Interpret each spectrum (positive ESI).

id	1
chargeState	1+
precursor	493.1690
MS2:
[493.1704,100] = precursor
[400.8545,1]
[388.2764,1]
[387.2730,5]
[281.3504,1]
[267.0816,1]
[266.0777,7] = C11H15NaO6+•
[206.0514,6]
[205.0478,67] = C9H10NaO4+
[175.1195,2]
[137.0600,1]
[107.0495,1]
[86.0972,2]
[72.0816,2]
$$$$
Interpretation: C22H30NaO11+; most likely C22H30O11 as [M+Na]+. No structure assigned. Estimated probability 0.94. Elutes at 291 s.
Candidates for C22H30O11 [M+Na]+, with the chance of each: COc1cc(C(O)C(CO)Oc2c(OC)cc(C(O)C(O)CO)cc2OC)cc(OC)c1O (in silico) 0.18 | none of these 0.82

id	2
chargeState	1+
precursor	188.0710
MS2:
[188.0709,100] = precursor
[170.0818,34]
[160.0761,78] = C10H10NO+ (loss of CO)
[146.0608,20] = C9H8NO+ (loss of C2H2O)
[142.0866,16]
[129.0915,57]
[128.0713,25]
[100.0762,13]
[95.0498,24] = C6H7O+ (loss of C5H3NO)
[94.0659,27]
[84.0814,13]
[83.0497,17] = C5H7O+
[81.0343,98] = C5H5O+
[69.0342,17] = C4H5O+
$$$$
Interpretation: Ion formula C11H10NO2+; adduct and structure open. Estimated probability 0.98. Elutes at 293 s.

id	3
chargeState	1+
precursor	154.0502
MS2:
[154.0511,13] = precursor
[141.0383,12]
[140.0346,100] = C6H6NO3+ (loss of CH2)
[137.0798,4]
[137.0713,10]
[136.0762,40]
[131.9749,5]
[126.0555,25] = C6H8NO2+ (loss of CO)
[123.0446,8]
[113.0432,5]
[112.0399,57] = C5H6NO2+ (loss of C2H2O)
[109.0768,4]
[108.0451,9] = C6H6NO+ (loss of CH2O2)
[95.0499,12] = C6H7O+ (loss of CHNO2)
$$$$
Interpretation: C7H8NO3+; most likely C7H7NO3 as [M+H]+. No structure assigned. Estimated probability 0.94. Elutes at 297 s.

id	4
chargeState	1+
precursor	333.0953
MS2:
[333.0947,100] = precursor
[301.1079,2]
[261.1706,2]
[156.8736,2]
[154.0584,2]
[137.0596,10] = C8H9O2+
[123.0450,2] = C7H7O2+
[121.0653,2] = C8H9O+
[108.0528,2]
[107.0496,7] = C7H7O+
[100.9887,2]
[98.9844,10] = C2H4KO2+
[83.8688,1]
[53.0634,1]
$$$$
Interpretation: C12H22KO8+; most likely C12H22O8 as [M+K]+. No structure assigned. Another ion of the same compound would help confirm this. Estimated probability 0.91. Elutes at 298 s.

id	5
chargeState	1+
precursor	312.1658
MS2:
[295.1384,5]
[163.0607,13] = C6H11O5+
[145.0501,50] = C6H9O4+
[127.0396,26] = C6H7O3+
[109.0291,8] = C6H5O2+
[107.0499,8] = C7H7O+
[97.0292,24] = C5H5O2+
[91.0398,8] = C3H7O3+
[87.0810,5] = C5H11O+
[85.0292,100] = C4H5O2+
[81.0342,5] = C5H5O+
[69.0707,13] = C5H9+
[69.0344,11] = C4H5O+
[61.0293,7] = C2H5O2+
$$$$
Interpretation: C12H26NO8+; most likely C12H22O8 as [M+NH4]+. No structure assigned. Estimated probability 0.97. Elutes at 298 s.

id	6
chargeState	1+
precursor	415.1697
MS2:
[415.1699,100] = precursor
[317.1051,7]
[316.1012,49] = C11H19NNaO8+ (loss of C5H9NO)
[298.0899,5]
[254.1191,1]
[244.0795,6]
[226.0692,14] = C8H13NNaO5+
[212.0912,3] = C8H15NNaO4+
[208.0590,3] = C8H11NNaO4+
[172.0971,3] = C8H14NO3+
[154.0867,4] = C8H12NO2+
[113.0215,1]
[88.0762,3] = C4H10NO+
[70.0659,3] = C4H8N+
$$$$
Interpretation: C16H28N2NaO9+; most likely C16H28N2O9 as [M+Na]+. No structure assigned. Estimated probability 0.96. Elutes at 299 s.
Candidates for C16H28N2O9 [M+Na]+, with the chance of each: CC(=O)NC1C(O)OC(CO)C(O)C1OC(C)C(=O)NC(C(=O)O)C(C)C (in silico) 0.11 | CC(=O)NC(C=O)C(OC(C)C(=O)NC(C(=O)O)C(C)C)C(O)C(O)CO (in silico) 0.07 | none of these 0.82

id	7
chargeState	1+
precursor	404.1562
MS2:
[373.1291,50]
[263.0766,61]
[183.0661,13] = C9H11O4+
[145.0499,12] = C6H9O4+
[131.0495,14] = C9H7O+
[127.0395,53] = C6H7O3+
[123.0445,16] = C7H7O2+
[119.0342,11] = C4H7O4+
[107.0498,100] = C7H7O+
[101.0241,32] = C4H5O3+
[97.0291,54] = C5H5O2+
[95.0498,13] = C6H7O+
[85.0292,21] = C4H5O2+
[69.0343,14] = C4H5O+
$$$$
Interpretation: C17H26NO10+; most likely C17H22O10 as [M+NH4]+. No structure assigned. Likely class: Saccharolipids. Estimated probability 0.99. Elutes at 299 s.

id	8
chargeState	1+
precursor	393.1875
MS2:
[375.1775,22] = C16H27N2O8+ (loss of H2O)
[190.1079,16] = C8H16NO4+
[186.0766,15] = C8H12NO4+
[168.0661,28] = C8H10NO3+
[151.0760,8] = C9H11O2+
[144.1023,15] = C7H14NO2+
[144.0660,17] = C6H10NO3+
[138.0554,100] = C7H8NO2+
[126.0555,38] = C6H8NO2+
[98.0608,8] = C5H8NO+
[96.0452,11] = C5H6NO+
[91.0549,9] = C7H7+
[84.0452,24] = C4H6NO+
[72.0816,8] = C4H10N+
$$$$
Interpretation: C16H29N2O9+; most likely C16H28N2O9 as [M+H]+. No structure assigned. Estimated probability 0.99. Elutes at 300 s.
Candidates for C16H28N2O9 [M+H]+, with the chance of each: CC(=O)NC1C(O)OC(CO)C(O)C1OC(C)C(=O)NC(C(=O)O)C(C)C (in silico) 0.10 | CC(=O)NC(C=O)C(OC(C)C(=O)NC(C(=O)O)C(C)C)C(O)C(O)CO (in silico) 0.03 | none of these 0.87

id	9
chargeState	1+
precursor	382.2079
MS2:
[204.1319,6]
[203.1803,43] = C15H23+
[203.1283,51] = C10H19O4+
[172.1054,20]
[171.1018,100] = C9H15O3+
[153.0914,48] = C9H13O2+
[147.1172,24] = C11H15+
[125.0959,6] = C8H13O+
[111.0444,7] = C6H7O2+
[109.1016,8] = C8H13+
[107.0862,35] = C8H11+
[85.0291,6] = C4H5O2+
[81.0705,7] = C6H9+
[79.0551,7] = C6H7+
$$$$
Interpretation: C16H32NO9+; most likely C16H28O9 as [M+NH4]+. No structure assigned. Estimated probability 0.95. Elutes at 303 s.

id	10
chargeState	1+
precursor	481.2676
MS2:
[481.2679,12] = precursor
[376.2244,16] = C20H30N3O4+
[270.1180,7]
[269.1132,63]
[214.1584,3]
[213.1604,27] = C11H21N2O2+
[185.1657,27] = C10H21N2O+
[161.1082,4]
[144.0812,13] = C10H10N+
[137.0796,5]
[136.0761,100] = C8H10NO+
[87.1006,4]
[86.0971,83] = C5H12N+
[72.0816,42] = C4H10N+
$$$$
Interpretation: C23H37N4O7+; most likely C23H36N4O7 as [M+H]+. No structure assigned. Likely class: Polypeptides. Estimated probability 0.99. Elutes at 304 s.
Candidates for C23H36N4O7 [M+H]+, with the chance of each: CC(C)CC(N)C(=O)NC(C(=O)NC(Cc1ccc(O)cc1)C(=O)NC(CO)C(=O)O)C(C)C 0.06 | CCC(C)C(NC(=O)C(N)C(C)C)C(=O)NC(Cc1ccc(O)cc1)C(=O)NC(CO)C(=O)O (in silico) 0.03 | CCC(C)C(N)C(=O)NC(C(=O)NC(Cc1ccc(O)cc1)C(=O)NC(CO)C(=O)O)C(C)C (in silico) 0.03 | none of these 0.88

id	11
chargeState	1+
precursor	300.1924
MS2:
[300.1932,22] = precursor
[283.1760,6]
[257.0914,4]
[203.1405,3]
[169.0979,21] = C8H13N2O2+
[165.1025,2]
[141.1026,21] = C7H13N2O+
[137.0604,7] = C8H9O2+
[121.0654,2]
[89.0602,6]
[86.0972,4]
[84.0813,2]
[71.0691,5]
[70.0660,100] = C4H8N+
$$$$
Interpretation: C14H26N3O4+; most likely C14H25N3O4 as [M+H]+. No structure assigned. Likely class: Carboxylic acids and derivatives. Estimated probability 0.94. Elutes at 306 s.
Candidates for C14H25N3O4 [M+H]+, with the chance of each: Ala-Ile-Pro, CCC(C)C(NC(=O)C(C)N)C(=O)N1CCCC1C(=O)O 0.20 | Ala-Leu-Pro, CC(C)CC(NC(=O)C(C)N)C(=O)N1CCCC1C(=O)O 0.07 | none of these 0.73

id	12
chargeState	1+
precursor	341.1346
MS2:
[341.1355,65] = precursor
[323.1246,22] = C15H19N2O6+ (loss of H2O)
[208.0801,11]
[207.0771,100] = C10H11N2O3+
[191.0822,8] = C10H11N2O2+
[162.0553,4] = C9H8NO2+
[133.0647,10] = C9H9O+
[127.0393,8] = C6H7O3+
[107.0497,9] = C7H7O+
[99.0448,5] = C5H7O2+
[97.0288,5] = C5H5O2+
[85.0290,12] = C4H5O2+
[81.0343,16] = C5H5O+
[69.0343,10] = C4H5O+
$$$$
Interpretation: C15H21N2O7+; most likely C15H20N2O7 as [M+H]+. No structure assigned. Estimated probability 0.77. Elutes at 307 s.

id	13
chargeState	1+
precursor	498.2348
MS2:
[498.2393,11] = precursor
[331.1188,9]
[225.0765,11] = C11H13O5+
[209.0817,31] = C11H13O4+
[193.0869,100] = C11H13O3+
[177.0550,14] = C10H9O3+
[167.0709,49] = C9H11O3+
[161.0598,57] = C10H9O2+
[153.0547,33] = C8H9O3+
[149.0598,7] = C9H9O2+
[133.0650,13] = C9H9O+
[107.0496,8] = C7H7O+
[105.0703,8] = C8H9+
[70.0659,14]
$$$$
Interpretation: C24H36NO10+; most likely C24H32O10 as [M+NH4]+. No structure assigned. Estimated probability 0.94. Elutes at 309 s.

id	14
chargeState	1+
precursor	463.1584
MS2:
[463.1587,100] = precursor
[267.0831,2]
[266.0766,7] = C11H15NaO6+•
[223.0589,1]
[206.0509,6]
[205.0477,60] = C9H10NaO4+
$$$$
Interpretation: C21H28NaO10+; most likely C21H28O10 as [M+Na]+. No structure assigned. Estimated probability 0.90. Elutes at 309 s.
Candidates for C21H28O10 [M+Na]+, with the chance of each: COc1cc(C(O)C(CO)Oc2c(OC)cc(C(O)C(O)CO)cc2OC)ccc1O 0.23 | none of these 0.77

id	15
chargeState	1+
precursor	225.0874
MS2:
[225.0884,85] = precursor
[209.0647,16]
[208.0986,8]
[208.0800,13]
[208.0612,100] = C10H10NO4+ (loss of NH3)
[207.0776,79] = C10H11N2O3+ (loss of H2O)
[190.0504,16] = C10H8NO3+ (loss of H2O + NH3)
[180.1022,7]
[180.0660,34] = C9H10NO3+ (loss of CH3NO)
[180.0425,7]
[165.0914,14]
[162.0554,28] = C9H8NO2+ (loss of CH5NO2)
[123.0445,9] = C7H7O2+
[95.0498,9] = C6H7O+
$$$$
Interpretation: C10H13N2O4+; most likely C10H12N2O4 as [M+H]+. No structure assigned. Estimated probability 0.73. Elutes at 310 s.

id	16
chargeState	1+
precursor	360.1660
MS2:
[342.1201,12]
[292.1394,21]
[182.0895,12]
[181.0863,100] = C10H13O3+
[180.0660,32] = C9H10NO3+
[163.0757,16] = C10H11O2+
[163.0593,9]
[162.0553,42] = C9H8NO2+
[131.0498,19] = C9H7O+
[130.0869,9]
[107.0498,33] = C7H7O+
[85.0292,22] = C4H5O2+
[70.0660,53]
[69.0707,15] = C5H9+
$$$$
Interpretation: Ion formula C16H26NO8+; adduct and structure open. Estimated probability 1.00. Elutes at 311 s.

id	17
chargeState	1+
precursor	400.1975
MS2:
[400.1977,11] = precursor
[382.1863,3]
[340.1306,3]
[294.1544,2]
[277.1496,2]
[276.1447,20] = C12H22NO6+
[258.1339,11]
[132.1020,3]
[127.0390,2]
[107.0496,10] = C7H7O+
[87.1004,6]
[86.0972,100] = C5H12N+
[70.0661,12] = C4H8N+
[69.0706,5] = C5H9+
$$$$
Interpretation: C19H30NO8+; most likely C19H29NO8 as [M+H]+. No structure assigned. Likely class: Saccharolipids. Estimated probability 0.99. Elutes at 312 s.

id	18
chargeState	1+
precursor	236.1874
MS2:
[236.1880,52] = precursor
[219.1630,8]
[192.1024,20]
[178.1428,14]
[178.0869,3]
[177.1392,100] = C11H17N2+ (loss of CH5N3)
[174.0917,4]
[153.1026,4]
[150.0548,4]
[140.0346,13]
[136.0762,3]
[135.0918,3]
[121.0651,3]
[112.0398,4]
$$$$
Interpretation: C12H22N5+; most likely C12H21N5 as [M+H]+. No structure assigned. Estimated probability 0.96. Elutes at 312 s.

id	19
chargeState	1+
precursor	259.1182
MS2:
[214.1232,42]
[171.0612,7]
[170.0578,56] = C8H10O4+•
[168.0742,14]
[167.0707,100] = C9H11O3+ (loss of C3H8O3)
[166.0867,50]
[155.0707,11] = C8H11O3+
[152.0473,5]
[148.0760,13]
[141.0553,4]
[140.0472,9]
[138.0317,3]
[123.0448,5] = C7H7O2+
[107.0498,4]
$$$$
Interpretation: C12H19O6+; most likely C12H18O6 as [M+H]+. No structure assigned. Likely class: Benzene and substituted derivatives. Estimated probability 0.94. Elutes at 314 s.
Candidates for C12H18O6 [M+H]+, with the chance of each: 3-[4-(hydroxymethyl)-2,6-dimethoxyphenoxy]propane-1,2-diol, COc1cc(CO)cc(OC)c1OCC(O)CO 0.30 | COc1cc(CO)cc(OC)c1OC(CO)CO (in silico) 0.06 | none of these 0.64

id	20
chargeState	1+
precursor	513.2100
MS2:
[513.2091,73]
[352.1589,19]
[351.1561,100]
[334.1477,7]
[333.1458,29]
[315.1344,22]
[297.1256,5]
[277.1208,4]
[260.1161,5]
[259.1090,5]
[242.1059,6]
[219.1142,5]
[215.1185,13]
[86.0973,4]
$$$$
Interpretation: Unassigned. Elutes at 315 s.

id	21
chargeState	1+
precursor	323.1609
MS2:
[323.1609,47] = precursor
[306.1316,4]
[305.1487,32]
[185.1082,6] = C12H13N2+
[172.0973,18] = C8H14NO3+
[149.0241,12] = C8H5O3+
[145.0846,10]
[144.0812,100] = C10H10N+
[127.0389,5] = C6H7O3+
[107.0496,7] = C7H7O+
[85.0291,4]
[81.0340,4]
[70.0658,5] = C4H8N+
[69.0343,4]
$$$$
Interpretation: C16H23N2O5+; most likely C16H22N2O5 as [M+H]+. No structure assigned. Estimated probability 0.98. Elutes at 315 s.

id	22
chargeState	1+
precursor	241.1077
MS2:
[223.1449,3]
[214.0618,3]
[168.0743,12]
[167.0708,100] = C9H11O3+ (loss of C3H6O2)
[152.0472,2]
[124.0532,2]
[123.0446,4] = C7H7O2+
[112.0764,2]
[96.0816,4]
[93.0374,9]
[86.0977,2]
[85.0660,2]
[81.0342,3]
[70.0660,2]
$$$$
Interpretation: C12H17O5+; most likely C12H16O5 as [M+H]+. No structure assigned. Estimated probability 0.95. Elutes at 317 s.

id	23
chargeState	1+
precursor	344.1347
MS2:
[327.2022,7]
[301.1477,18]
[242.0746,30]
[209.0950,21]
[166.0583,7]
[165.0552,79] = C9H9O3+
[148.0480,13]
[147.0444,100] = C9H7O2+
[137.0598,5] = C8H9O2+
[133.0861,6] = C6H13O3+
[119.0497,5] = C8H7O+
[107.0494,14] = C7H7O+
[89.0602,6] = C4H9O2+
[85.0292,25] = C4H5O2+
$$$$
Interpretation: C15H22NO8+; most likely C15H18O8 as [M+NH4]+. No structure assigned. Likely class: Organooxygen compounds. Estimated probability 0.94. Elutes at 317 s.
Candidates for C15H18O8 [M+NH4]+, with the chance of each: O=C(O)C=Cc1ccc(OC2OC(CO)C(O)C(O)C2O)cc1 0.30 | Coumaroyl Hexoside, O=C(C=Cc1ccc(O)cc1)OC1OC(CO)C(O)C(O)C1O 0.08 | O=C(O)C=Cc1ccccc1OC1OC(CO)C(O)C(O)C1O 0.05 | none of these 0.57

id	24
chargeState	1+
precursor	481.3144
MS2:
[481.3148,81] = precursor
[269.1614,19] = C12H21N4O3+
[251.1509,5] = C12H19N4O2+
[213.1603,10] = C11H21N2O2+
[186.1688,3]
[185.1655,23] = C10H21N2O+
[166.0619,2]
[157.0811,5]
[156.0772,100] = C6H10N3O2+
[110.0719,62] = C5H8N3+
[95.0611,3]
[87.1004,3]
[86.0972,74] = C5H12N+
[72.0816,21] = C4H10N+
$$$$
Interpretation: C23H41N6O5+; most likely C23H40N6O5 as [M+H]+. No structure assigned. Likely class: Polypeptides. Estimated probability 0.99. Elutes at 319 s.

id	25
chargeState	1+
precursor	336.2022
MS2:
[336.2025,72] = precursor
[319.1957,20]
[318.1919,100] = C15H28NO6+ (loss of H2O)
[301.1847,5]
[300.1813,23] = C15H26NO5+ (loss of 2 H2O)
[282.1703,11]
[264.1602,7] = C15H22NO3+ (loss of H8O4)
[252.1601,15] = C14H22NO3+ (loss of CH8O4)
[216.1599,5] = C11H22NO3+
[186.1494,21] = C10H20NO2+
[174.1498,6] = C9H20NO2+
[168.1388,13] = C10H18NO+
[156.1387,5] = C9H18NO+
[70.0659,5] = C4H8N+
$$$$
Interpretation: C15H30NO7+; most likely C15H29NO7 as [M+H]+. No structure assigned. Estimated probability 0.99. Elutes at 319 s.

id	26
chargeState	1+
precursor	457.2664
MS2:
[457.2606,5]
[296.1288,44] = C18H18NO3+
[246.1174,8]
[245.1138,67] = C10H17N2O5+
[185.1651,5] = C10H21N2O+
[160.0761,8] = C10H10NO+
[159.0683,35]
[158.0604,8] = C10H8NO+
[154.0658,4]
[137.0601,100] = C8H9O2+
[86.0972,14] = C5H12N+
[85.0293,8] = C4H5O2+
[72.0816,21] = C4H10N+
[70.0660,66] = C4H8N+
$$$$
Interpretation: C21H37N4O7+; most likely C21H36N4O7 as [M+H]+. No structure assigned. Estimated probability 0.94. Elutes at 320 s.

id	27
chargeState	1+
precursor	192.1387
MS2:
[192.1387,87] = precursor
[175.0876,11]
[174.0548,6]
[161.0601,26]
[134.0688,9]
[133.1014,8] = C10H13+ (loss of C2H5NO)
[133.0653,100] = C9H9O+ (loss of C3H9N)
[126.0558,9]
[108.0450,9] = C6H6NO+ (loss of C6H12)
[105.0705,56] = C8H9+ (loss of C4H9NO)
[98.0608,25] = C5H8NO+ (loss of C7H10)
[91.0550,6] = C7H7+
[86.0608,11] = C4H8NO+
[58.0660,21] = C3H8N+
$$$$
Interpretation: Ion formula C12H18NO+; adduct and structure open. Estimated probability 0.99. Elutes at 321 s.

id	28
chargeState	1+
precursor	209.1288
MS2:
[209.1290,100] = precursor
[192.1016,3]
[191.1194,2] = C11H15N2O+ (loss of H2O)
[177.0554,4]
[164.1268,2]
[164.1072,2] = C10H14NO+ (loss of CH3NO)
[163.1234,15] = C10H15N2+ (loss of CH2O2)
[149.0603,7] = C9H9O2+ (loss of C2H8N2)
[125.0477,4] = C6H7NO2+•
[121.0654,6] = C8H9O+ (loss of C3H8N2O)
[109.0767,8] = C6H9N2+
[108.0688,3] = C6H8N2+•
[106.0419,4] = C7H6O+•
[93.0341,3] = C6H5O+
$$$$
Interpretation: Ion formula C11H17N2O2+; adduct and structure open. Estimated probability 0.99. Elutes at 321 s.

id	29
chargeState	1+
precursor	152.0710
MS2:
[152.0709,83] = precursor
[136.1125,27]
[135.0920,35]
[135.0556,26]
[134.0605,23] = C8H8NO+ (loss of H2O)
[126.0555,37] = C6H8NO2+ (loss of C2H2)
[125.0715,98]
[110.0606,31] = C6H8NO+ (loss of C2H2O)
[108.0450,100] = C6H6NO+ (loss of C2H4O)
[107.0861,22]
[107.0611,30]
[93.0706,29] = C7H9+ (loss of CHNO2)
[80.0503,18] = C5H6N+ (loss of C3H4O2)
[79.0551,21] = C6H7+ (loss of C2H3NO2)
$$$$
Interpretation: Ion formula C8H10NO2+; adduct and structure open. Estimated probability 0.99. Elutes at 322 s.

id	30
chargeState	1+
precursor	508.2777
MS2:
[508.2776,22] = precursor
[376.2242,10] = C20H30N3O4+
[297.1280,7]
[296.1247,45]
[279.0981,6]
[213.1602,15] = C11H21N2O2+
[185.1654,22] = C10H21N2O+
[137.0794,8]
[136.0760,100] = C8H10NO+
[133.0612,18] = C4H9N2O3+
[119.0496,5] = C8H7O+
[91.0548,4]
[86.0971,43] = C5H12N+
[72.0816,38] = C4H10N+
$$$$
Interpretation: C24H38N5O7+; most likely C24H37N5O7 as [M+H]+. No structure assigned. Likely class: Polypeptides. Estimated probability 1.00. Elutes at 324 s.

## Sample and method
Sample origin: Cyrtopodium glutiniferum
MS platform: Q Exactive Plus
Preparation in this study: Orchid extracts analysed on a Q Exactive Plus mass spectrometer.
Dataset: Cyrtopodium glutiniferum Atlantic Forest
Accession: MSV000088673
